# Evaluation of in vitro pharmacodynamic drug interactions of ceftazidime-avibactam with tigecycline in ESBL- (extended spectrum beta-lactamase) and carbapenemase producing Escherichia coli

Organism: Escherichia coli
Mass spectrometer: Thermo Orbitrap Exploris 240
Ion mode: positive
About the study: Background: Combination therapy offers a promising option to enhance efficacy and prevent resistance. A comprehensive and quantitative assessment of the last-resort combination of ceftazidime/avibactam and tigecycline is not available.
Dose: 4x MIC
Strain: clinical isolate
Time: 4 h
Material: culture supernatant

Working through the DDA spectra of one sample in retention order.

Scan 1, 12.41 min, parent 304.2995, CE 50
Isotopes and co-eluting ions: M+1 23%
58.0651	38	C3H8N+
91.0542	100	C7H7+
212.2371	21	C14H30N+ (C7H8 lost)
304.3000	28	precursor
-> Benzododecinium, CCCCCCCCCCCC[N+](C)(C)Cc1ccccc1 or a close isomer (C21H38N, [M]+). Likely class: Benzene and substituted derivatives. Confidence 0.97.
Possible structures for C21H38N [M]+ (probability): Benzododecinium, CCCCCCCCCCCC[N+](C)(C)Cc1ccccc1 (0.97); none of these (0.03)

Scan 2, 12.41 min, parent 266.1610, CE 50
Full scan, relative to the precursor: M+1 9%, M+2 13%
83.0606	12	C4H7N2+
84.0808	28	C5H10N+
110.0713	100	C5H8N3+
227.1271	10
249.1351	27	C12H17N4O2+ (NH3 lost)
-> The ion is C12H20N5O2+. Confidence 0.95.

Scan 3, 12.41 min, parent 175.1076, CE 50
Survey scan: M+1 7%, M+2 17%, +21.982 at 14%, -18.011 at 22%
70.0650	57	C4H8N+
84.0810	100	C5H10N+ (C2H5NO3 lost)
112.0758	92	C6H10NO+ (CH5NO2 lost)
128.9589	42
-> The ion is C7H15N2O3+. Likely class: Carboxylic acids and derivatives. Confidence 0.99.
Possible structures for C7H14N2O3 [M+H]+ (probability): N-epsilon-Formyl-L-lysine, NC(CCCCNC=O)C(=O)O (0.14); none of these (0.86)

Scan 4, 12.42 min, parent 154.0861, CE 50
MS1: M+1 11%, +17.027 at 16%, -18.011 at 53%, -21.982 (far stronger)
48.0447	39	CH6NO+
105.0172	34
108.0810	54	C7H10N+ (CH2O2 lost)
154.0862	100	precursor
-> The ion is C8H12NO2+. Confidence 0.98.

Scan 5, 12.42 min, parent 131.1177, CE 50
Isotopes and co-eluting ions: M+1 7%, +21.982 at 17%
46.0287	21	CH4NO+ (C5H11N lost)
58.0287	19	C2H4NO+ (C4H11N lost)
69.0700	50	C5H9+ (CH6N2O lost)
85.0841	14
86.0963	100	C5H12N+ (CH3NO lost)
103.0543	25
114.0914	32	C6H12NO+ (NH3 lost)
131.1184	24	precursor
-> Likely formula C6H14N2O ([M+H]+, ion C6H15N2O+). Likely class: Carboxylic acids and derivatives. Confidence 0.97.
Possible structures for C6H14N2O [M+H]+ (probability): N-(5-aminopentyl)formamide, NCCCCCNC=O (0.45); none of these (0.55)

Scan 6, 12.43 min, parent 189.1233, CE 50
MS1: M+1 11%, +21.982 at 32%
45.9429	36
64.0088	35
72.0807	67	C4H10N+
86.0965	100	C5H12N+
120.0809	50
-> The ion is C8H17N2O3+. Likely class: Carboxylic acids and derivatives. Confidence 0.98.

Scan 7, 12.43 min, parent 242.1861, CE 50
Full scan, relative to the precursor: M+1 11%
70.0649	21	C4H8N+
84.0807	99	C5H10N+
85.0394	35	C3H5N2O+
86.0966	59	C5H12N+
100.0466	23
112.0751	30	C6H10NO+
141.1025	64	C7H13N2O+
152.1432	33	C10H18N+ (C2H6N2O2 lost)
225.1601	100	C12H21N2O2+ (NH3 lost)
229.8934	23
-> Likely formula C12H23N3O2 ([M+H]+, ion C12H24N3O2+). Confidence 0.76.

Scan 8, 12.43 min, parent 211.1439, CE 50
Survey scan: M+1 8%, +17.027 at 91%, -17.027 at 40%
57.8926	17
70.0650	78	C4H8N+
72.0809	27	C4H10N+
98.0598	100	C5H8NO+
111.0565	16
116.8646	15
140.0994	15
-> The ion is C11H19N2O2+. Likely class: Carboxylic acids and derivatives. Confidence 1.00.

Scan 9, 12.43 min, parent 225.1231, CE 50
58.0651	100	C3H8N+
78.0554	20	C2H8NO2+
84.0443	64	C4H6NO+
86.0965	37	C5H12N+
168.0691	46
187.8343	19
225.1265	50
-> The ion is C11H17N2O3+. Confidence 0.99.

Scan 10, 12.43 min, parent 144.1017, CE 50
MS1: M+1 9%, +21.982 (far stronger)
70.0651	23	C4H8N+ (C3H6O2 lost)
98.0604	20	C5H8NO+ (C2H6O lost)
98.0964	100	C6H12N+ (CH2O2 lost)
144.1017	27	precursor
-> The ion is C7H14NO2+. Confidence 1.00.

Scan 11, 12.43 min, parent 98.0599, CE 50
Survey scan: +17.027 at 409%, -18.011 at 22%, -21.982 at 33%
44.9078	23
70.0652	100	C4H8N+ (CO lost)
98.0597	47	precursor
-> The ion is C5H8NO+. Another ion of the same compound would help confirm this. Confidence 0.96.

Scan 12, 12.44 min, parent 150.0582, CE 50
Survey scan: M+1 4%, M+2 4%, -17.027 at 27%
56.0494	100	C3H6N+ (C2H6O2S lost)
61.0105	68	C2H5S+ (C3H7NO2 lost)
74.0237	13
102.0552	17	C4H8NO2+ (CH4S lost)
104.0531	35	C4H10NS+ (CH2O2 lost)
106.9742	8
133.0323	29	C5H9O2S+ (NH3 lost)
-> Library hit: Methionine; C5H11NO2S; [M+H]+; CSCCC(N)C(=O)O.
